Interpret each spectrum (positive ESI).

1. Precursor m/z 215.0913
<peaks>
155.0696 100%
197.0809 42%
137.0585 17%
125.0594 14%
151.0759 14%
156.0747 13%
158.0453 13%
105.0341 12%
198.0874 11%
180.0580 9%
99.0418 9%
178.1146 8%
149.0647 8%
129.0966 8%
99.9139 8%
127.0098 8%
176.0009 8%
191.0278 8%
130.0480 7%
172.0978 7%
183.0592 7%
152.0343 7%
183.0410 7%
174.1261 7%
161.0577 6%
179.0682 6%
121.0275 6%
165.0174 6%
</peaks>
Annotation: Composition C10H15O5+; not identified further. RT 71 s.
Assigned peaks: m/z 197.0809 C10H13O4+ (H2O lost) | m/z 155.0696 C8H11O3+ (C2H4O2 lost) | m/z 151.0759 C9H11O2+ (CH2O2 + H2O lost) | m/z 125.0594 C7H9O2+ (C3H6O3 lost) | m/z 121.0275 C7H5O2+ (C3H10O3 lost) | m/z 105.0341 C7H5O+ (C3H10O4 lost)

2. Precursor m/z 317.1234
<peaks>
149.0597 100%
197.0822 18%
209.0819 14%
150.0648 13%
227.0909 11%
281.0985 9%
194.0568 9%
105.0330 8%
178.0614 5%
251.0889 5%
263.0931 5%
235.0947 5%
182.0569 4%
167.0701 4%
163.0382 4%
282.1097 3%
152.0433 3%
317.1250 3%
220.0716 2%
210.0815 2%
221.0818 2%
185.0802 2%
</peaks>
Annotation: Composition C14H21O8+; not identified further. Possibly formed in the source. RT 123 s.
Assigned peaks: m/z 317.1250 C14H21O8+ precursor | m/z 227.0909 C11H15O5+ (C3H6O3 lost) | m/z 209.0819 C11H13O4+ (C3H8O4 lost) | m/z 149.0597 C9H9O2+ (C5H12O6 lost) | m/z 105.0330 C7H5O+

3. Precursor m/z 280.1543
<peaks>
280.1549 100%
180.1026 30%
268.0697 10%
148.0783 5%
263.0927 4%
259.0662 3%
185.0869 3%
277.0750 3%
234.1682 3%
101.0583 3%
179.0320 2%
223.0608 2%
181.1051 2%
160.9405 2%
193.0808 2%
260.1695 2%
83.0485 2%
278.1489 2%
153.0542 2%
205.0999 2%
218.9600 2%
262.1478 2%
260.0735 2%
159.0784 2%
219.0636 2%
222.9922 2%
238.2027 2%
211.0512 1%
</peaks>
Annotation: Composition C15H22NO4+; not identified further. RT 126 s.
Assigned peaks: m/z 280.1549 C15H22NO4+ precursor | m/z 180.1026 C10H14NO2+ (C5H8O2 lost) | m/z 153.0542 C8H9O3+ (C7H13NO lost) | m/z 83.0485 C5H7O+ (C10H15NO3 lost)

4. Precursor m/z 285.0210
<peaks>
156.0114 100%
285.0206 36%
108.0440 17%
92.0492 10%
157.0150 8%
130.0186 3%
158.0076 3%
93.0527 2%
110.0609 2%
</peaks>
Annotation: [M+H]+ of Sulfachloropyridazine (C10H9ClN4O2S); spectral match. Nc1ccc(S(=O)(=O)Nc2ccc(Cl)nn2)cc1 Alternative with the same formula: Sulfaclozine (Nc1ccc(S(=O)(=O)Nc2cncc(Cl)n2)cc1). RT 153 s.
Assigned peaks: m/z 285.0206 C10H10ClN4O2S+ precursor | m/z 156.0114 C6H6NO2S+ (C4H4ClN3 lost) | m/z 110.0609 C6H8NO+ (C4H2ClN3OS lost) | m/z 108.0440 C6H6NO+ (C4H4ClN3OS lost) | m/z 92.0492 C6H6N+ (C4H4ClN3O2S lost)

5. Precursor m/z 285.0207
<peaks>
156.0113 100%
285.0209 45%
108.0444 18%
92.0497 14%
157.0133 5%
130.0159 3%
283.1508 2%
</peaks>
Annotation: Neutral formula C10H9ClN4O2S ([M+H]+); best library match Sulfachloropyridazine, SMILES Nc1ccc(S(=O)(=O)Nc2ccc(Cl)nn2)cc1. The spectrum does not separate it from Sulfaclozine (Nc1ccc(S(=O)(=O)Nc2cncc(Cl)n2)cc1). RT 154 s.
Assigned peaks: m/z 285.0209 C10H10ClN4O2S+ precursor | m/z 156.0113 C6H6NO2S+ (C4H4ClN3 lost) | m/z 130.0159 C4H5ClN3+ (C6H5NO2S lost) | m/z 108.0444 C6H6NO+ (C4H4ClN3OS lost) | m/z 92.0497 C6H6N+ (C4H4ClN3O2S lost)

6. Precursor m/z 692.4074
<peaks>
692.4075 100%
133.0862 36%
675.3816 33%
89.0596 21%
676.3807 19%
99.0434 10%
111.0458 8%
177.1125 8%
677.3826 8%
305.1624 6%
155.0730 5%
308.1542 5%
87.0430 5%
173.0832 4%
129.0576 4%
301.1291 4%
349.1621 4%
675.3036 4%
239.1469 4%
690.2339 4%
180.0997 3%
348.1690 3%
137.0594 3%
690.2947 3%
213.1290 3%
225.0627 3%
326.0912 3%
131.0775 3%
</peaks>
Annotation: Composition C30H62NO16+; not identified further. RT 171 s.
Assigned peaks: m/z 692.4075 C30H62NO16+ precursor | m/z 675.3816 C30H59O16+ (NH3 lost) | m/z 305.1624 C17H23NO4+• | m/z 301.1291 C14H21O7+ | m/z 177.1125 C8H17O4+ | m/z 173.0832 C11H11NO+• | m/z 155.0730 C11H9N+• | m/z 137.0594 C8H9O2+ | m/z 133.0862 C6H13O3+ | m/z 99.0434 C5H7O2+ | m/z 89.0596 C4H9O2+

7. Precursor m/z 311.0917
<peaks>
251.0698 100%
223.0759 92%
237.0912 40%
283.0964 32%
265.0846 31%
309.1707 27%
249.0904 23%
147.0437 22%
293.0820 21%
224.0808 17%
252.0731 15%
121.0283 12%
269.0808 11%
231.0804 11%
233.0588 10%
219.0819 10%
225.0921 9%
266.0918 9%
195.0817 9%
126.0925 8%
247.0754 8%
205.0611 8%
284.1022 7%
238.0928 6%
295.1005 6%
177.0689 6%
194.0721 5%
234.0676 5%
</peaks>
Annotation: Composition C18H15O5+; not identified further. RT 179 s.
Assigned peaks: m/z 293.0820 C18H13O4+ (H2O lost) | m/z 283.0964 C17H15O4+ (CO lost) | m/z 269.0808 C16H13O4+ (C2H2O lost) | m/z 251.0698 C16H11O3+ (C2H4O2 lost) | m/z 249.0904 C17H13O2+ (CH2O3 lost) | m/z 247.0754 C17H11O2+ (CH2O2 + H2O lost) | m/z 237.0912 C16H13O2+ (C2H2O3 lost) | m/z 231.0804 C17H11O+ (CH4O4 lost) | m/z 225.0921 C15H13O2+ (C3H2O3 lost) | m/z 223.0759 C15H11O2+ (C3H4O3 lost) | m/z 147.0437 C9H7O2+ (C9H8O3 lost) | m/z 121.0283 C7H5O2+ (C11H10O3 lost)

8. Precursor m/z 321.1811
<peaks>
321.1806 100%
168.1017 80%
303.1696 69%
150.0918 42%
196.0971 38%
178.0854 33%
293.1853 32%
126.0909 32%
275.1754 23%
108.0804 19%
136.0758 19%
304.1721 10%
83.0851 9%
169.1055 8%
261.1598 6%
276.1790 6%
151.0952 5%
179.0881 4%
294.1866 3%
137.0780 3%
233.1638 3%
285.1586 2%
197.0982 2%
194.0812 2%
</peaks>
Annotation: C17H25N2O4+; most likely C17H24N2O4 as [M+H]+. No structure assigned. RT 200 s.
Assigned peaks: m/z 321.1806 C17H25N2O4+ precursor | m/z 303.1696 C17H23N2O3+ (H2O lost) | m/z 293.1853 C16H25N2O3+ (CO lost) | m/z 275.1754 C16H23N2O2+ (CH2O2 lost) | m/z 261.1598 C15H21N2O2+ (C2H4O2 lost) | m/z 196.0971 C10H14NO3+ (C7H11NO lost) | m/z 178.0854 C10H12NO2+ (C7H13NO2 lost) | m/z 168.1017 C9H14NO2+ (C8H11NO2 lost) | m/z 150.0918 C9H12NO+ (C8H13NO3 lost) | m/z 136.0758 C8H10NO+ (C9H15NO3 lost) | m/z 126.0909 C7H12NO+ (C10H13NO3 lost) | m/z 108.0804 C7H10N+ | m/z 83.0851 C6H11+

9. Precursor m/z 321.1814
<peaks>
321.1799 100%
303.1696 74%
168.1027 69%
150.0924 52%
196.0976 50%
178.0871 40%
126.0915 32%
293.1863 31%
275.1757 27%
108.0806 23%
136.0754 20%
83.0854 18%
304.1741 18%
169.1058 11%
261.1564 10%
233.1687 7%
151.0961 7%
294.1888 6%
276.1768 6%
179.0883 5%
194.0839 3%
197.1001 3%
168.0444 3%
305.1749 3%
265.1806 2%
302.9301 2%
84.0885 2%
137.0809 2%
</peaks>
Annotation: C17H25N2O4+; most likely C17H24N2O4 as [M+H]+. No structure assigned. RT 201 s.
Assigned peaks: m/z 321.1799 C17H25N2O4+ precursor | m/z 303.1696 C17H23N2O3+ (H2O lost) | m/z 293.1863 C16H25N2O3+ (CO lost) | m/z 275.1757 C16H23N2O2+ (CH2O2 lost) | m/z 196.0976 C10H14NO3+ (C7H11NO lost) | m/z 178.0871 C10H12NO2+ (C7H13NO2 lost) | m/z 168.1027 C9H14NO2+ (C8H11NO2 lost) | m/z 150.0924 C9H12NO+ (C8H13NO3 lost) | m/z 136.0754 C8H10NO+ (C9H15NO3 lost) | m/z 126.0915 C7H12NO+ (C10H13NO3 lost) | m/z 108.0806 C7H10N+ | m/z 83.0854 C6H11+

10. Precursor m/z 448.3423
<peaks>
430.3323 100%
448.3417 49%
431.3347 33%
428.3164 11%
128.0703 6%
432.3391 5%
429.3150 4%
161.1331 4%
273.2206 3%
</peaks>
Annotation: Composition C27H46NO4+; not identified further. RT 205 s.
Assigned peaks: m/z 448.3417 C27H46NO4+ precursor | m/z 430.3323 C27H44NO3+ (H2O lost) | m/z 128.0703 C6H10NO2+

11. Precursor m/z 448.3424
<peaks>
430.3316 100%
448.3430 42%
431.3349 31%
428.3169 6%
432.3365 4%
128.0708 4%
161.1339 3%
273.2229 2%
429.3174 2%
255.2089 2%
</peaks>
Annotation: Composition C27H46NO4+; not identified further. RT 206 s.
Assigned peaks: m/z 448.3430 C27H46NO4+ precursor | m/z 430.3316 C27H44NO3+ (H2O lost)

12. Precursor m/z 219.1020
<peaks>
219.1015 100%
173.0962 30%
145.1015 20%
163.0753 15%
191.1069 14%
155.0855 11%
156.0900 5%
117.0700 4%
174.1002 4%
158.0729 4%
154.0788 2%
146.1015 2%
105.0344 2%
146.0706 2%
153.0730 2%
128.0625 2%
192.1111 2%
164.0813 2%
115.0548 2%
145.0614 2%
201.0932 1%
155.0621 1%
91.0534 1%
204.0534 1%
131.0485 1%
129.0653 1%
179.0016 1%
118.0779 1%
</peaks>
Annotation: Composition C13H15O3+; not identified further. RT 207 s.
Assigned peaks: m/z 219.1015 C13H15O3+ precursor | m/z 191.1069 C12H15O2+ (CO lost) | m/z 173.0962 C12H13O+ (CH2O2 lost) | m/z 163.0753 C10H11O2+ (C3H4O lost) | m/z 158.0729 C11H10O+• | m/z 155.0855 C12H11+ (CH2O2 + H2O lost) | m/z 145.1015 C11H13+ (C2H2O3 lost) | m/z 117.0700 C9H9+ (C4H6O3 lost) | m/z 115.0548 C9H7+ (C4H8O3 lost) | m/z 105.0344 C7H5O+ (C6H10O2 lost)

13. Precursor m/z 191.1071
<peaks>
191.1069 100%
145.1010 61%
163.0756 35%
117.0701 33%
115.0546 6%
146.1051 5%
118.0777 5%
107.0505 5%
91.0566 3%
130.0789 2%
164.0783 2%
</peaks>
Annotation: Composition C12H15O2+; not identified further. Possibly formed in the source. RT 207 s.
Assigned peaks: m/z 191.1069 C12H15O2+ precursor | m/z 163.0756 C10H11O2+ (C2H4 lost) | m/z 145.1010 C11H13+ (CH2O2 lost) | m/z 117.0701 C9H9+ (C3H6O2 lost) | m/z 115.0546 C9H7+ (C3H8O2 lost)

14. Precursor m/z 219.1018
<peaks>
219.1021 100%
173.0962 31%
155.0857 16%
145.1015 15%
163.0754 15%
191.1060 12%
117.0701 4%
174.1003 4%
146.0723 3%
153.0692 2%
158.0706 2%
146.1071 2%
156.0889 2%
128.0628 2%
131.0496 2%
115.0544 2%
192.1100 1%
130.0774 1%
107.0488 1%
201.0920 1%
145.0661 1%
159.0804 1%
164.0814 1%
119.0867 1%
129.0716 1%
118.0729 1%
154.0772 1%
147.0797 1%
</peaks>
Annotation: Composition C13H15O3+; not identified further. RT 208 s.
Assigned peaks: m/z 219.1021 C13H15O3+ precursor | m/z 191.1060 C12H15O2+ (CO lost) | m/z 173.0962 C12H13O+ (CH2O2 lost) | m/z 163.0754 C10H11O2+ (C3H4O lost) | m/z 155.0857 C12H11+ (CH2O2 + H2O lost) | m/z 153.0692 C12H9+ (CH6O3 lost) | m/z 145.1015 C11H13+ (C2H2O3 lost) | m/z 131.0496 C9H7O+ (C4H8O2 lost) | m/z 117.0701 C9H9+ (C4H6O3 lost) | m/z 115.0544 C9H7+ (C4H8O3 lost) | m/z 107.0488 C7H7O+ (C6H8O2 lost)

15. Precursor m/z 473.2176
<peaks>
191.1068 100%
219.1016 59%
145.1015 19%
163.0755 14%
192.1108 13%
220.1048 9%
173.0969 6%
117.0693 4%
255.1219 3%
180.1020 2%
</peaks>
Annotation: Composition C26H33O8+; not identified further. Class: Phenylpropanoic acids. RT 208 s.
Assigned peaks: m/z 219.1016 C13H15O3+ | m/z 191.1068 C12H15O2+ | m/z 173.0969 C12H13O+ | m/z 163.0755 C10H11O2+ | m/z 145.1015 C11H13+ | m/z 117.0693 C9H9+

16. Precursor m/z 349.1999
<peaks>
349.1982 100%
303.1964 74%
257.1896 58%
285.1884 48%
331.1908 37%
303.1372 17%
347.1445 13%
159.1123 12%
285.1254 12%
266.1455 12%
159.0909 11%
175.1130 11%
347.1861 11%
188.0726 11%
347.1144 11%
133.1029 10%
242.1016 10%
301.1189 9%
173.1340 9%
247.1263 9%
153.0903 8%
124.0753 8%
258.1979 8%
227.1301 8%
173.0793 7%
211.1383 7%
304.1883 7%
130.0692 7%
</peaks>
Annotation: Unassigned. RT 214 s.

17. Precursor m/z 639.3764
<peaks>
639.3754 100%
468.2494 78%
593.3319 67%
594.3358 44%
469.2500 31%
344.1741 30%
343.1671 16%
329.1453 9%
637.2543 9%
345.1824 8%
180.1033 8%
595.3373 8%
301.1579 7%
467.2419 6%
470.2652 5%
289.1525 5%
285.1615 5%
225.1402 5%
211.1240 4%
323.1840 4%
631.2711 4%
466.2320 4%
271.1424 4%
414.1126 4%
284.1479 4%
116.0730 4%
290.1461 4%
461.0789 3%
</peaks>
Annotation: C35H51N4O7+; most likely C35H50N4O7 as [M+H]+. No structure assigned. RT 218 s.
Assigned peaks: m/z 639.3754 C35H51N4O7+ precursor | m/z 593.3319 C33H45N4O6+ (C2H6O lost) | m/z 470.2652 C26H36N3O5+ (C9H15NO2 lost) | m/z 468.2494 C26H34N3O5+ (C9H17NO2 lost) | m/z 344.1741 C19H24N2O4+• | m/z 343.1671 C22H21N3O+• | m/z 329.1453 C13H21N4O6+ | m/z 301.1579 C22H21O+ | m/z 211.1240 C14H15N2+

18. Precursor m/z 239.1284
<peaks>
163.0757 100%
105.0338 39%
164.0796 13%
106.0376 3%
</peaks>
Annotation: C13H19O4+; most likely C13H18O4 as [M+H]+. No structure assigned. RT 228 s.
Ranked candidates for C13H18O4 [M+H]+: 1-(2-hydroxypropoxy)propan-2-yl benzoate, CC(O)COCC(C)OC(=O)c1ccccc1: 0.30 | 3-(3-hydroxypropoxy)propyl benzoate, O=C(OCCCOCCCO)c1ccccc1: 0.12 | 2-(2-hydroxypropoxy)propyl benzoate, CC(O)COC(C)COC(=O)c1ccccc1: 0.06 | 1-(1-hydroxypropan-2-yloxy)propan-2-yl benzoate, CC(CO)OCC(C)OC(=O)c1ccccc1: 0.06 | 2-(1-hydroxypropan-2-yloxy)propyl benzoate, CC(CO)OC(C)COC(=O)c1ccccc1: 0.03 | none of these: 0.43
Assigned peaks: m/z 163.0757 C10H11O2+ (C3H8O2 lost) | m/z 105.0338 C7H5O+ (C6H14O3 lost)

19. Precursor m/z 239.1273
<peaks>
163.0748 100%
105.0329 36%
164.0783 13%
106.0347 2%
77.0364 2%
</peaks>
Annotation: C13H19O4+; most likely C13H18O4 as [M+H]+. No structure assigned. RT 230 s.
Ranked candidates for C13H18O4 [M+H]+: 1-(2-hydroxypropoxy)propan-2-yl benzoate, CC(O)COCC(C)OC(=O)c1ccccc1: 0.30 | 3-(3-hydroxypropoxy)propyl benzoate, O=C(OCCCOCCCO)c1ccccc1: 0.12 | 2-(2-hydroxypropoxy)propyl benzoate, CC(O)COC(C)COC(=O)c1ccccc1: 0.06 | 1-(1-hydroxypropan-2-yloxy)propan-2-yl benzoate, CC(CO)OCC(C)OC(=O)c1ccccc1: 0.06 | 2-(1-hydroxypropan-2-yloxy)propyl benzoate, CC(CO)OC(C)COC(=O)c1ccccc1: 0.03 | none of these: 0.43
Assigned peaks: m/z 163.0748 C10H11O2+ (C3H8O2 lost) | m/z 105.0329 C7H5O+ (C6H14O3 lost)

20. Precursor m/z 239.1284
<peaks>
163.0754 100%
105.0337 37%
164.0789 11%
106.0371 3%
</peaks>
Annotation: C13H19O4+; most likely C13H18O4 as [M+H]+. No structure assigned. RT 233 s.
Ranked candidates for C13H18O4 [M+H]+: 1-(2-hydroxypropoxy)propan-2-yl benzoate, CC(O)COCC(C)OC(=O)c1ccccc1: 0.30 | 3-(3-hydroxypropoxy)propyl benzoate, O=C(OCCCOCCCO)c1ccccc1: 0.12 | 2-(2-hydroxypropoxy)propyl benzoate, CC(O)COC(C)COC(=O)c1ccccc1: 0.06 | 1-(1-hydroxypropan-2-yloxy)propan-2-yl benzoate, CC(CO)OCC(C)OC(=O)c1ccccc1: 0.06 | 2-(1-hydroxypropan-2-yloxy)propyl benzoate, CC(CO)OC(C)COC(=O)c1ccccc1: 0.03 | none of these: 0.43
Assigned peaks: m/z 163.0754 C10H11O2+ (C3H8O2 lost) | m/z 105.0337 C7H5O+ (C6H14O3 lost)

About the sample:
Organism: Homo sapiens
Mass spectrometer: maXis
Material: feces
Study: Danone fermentation study
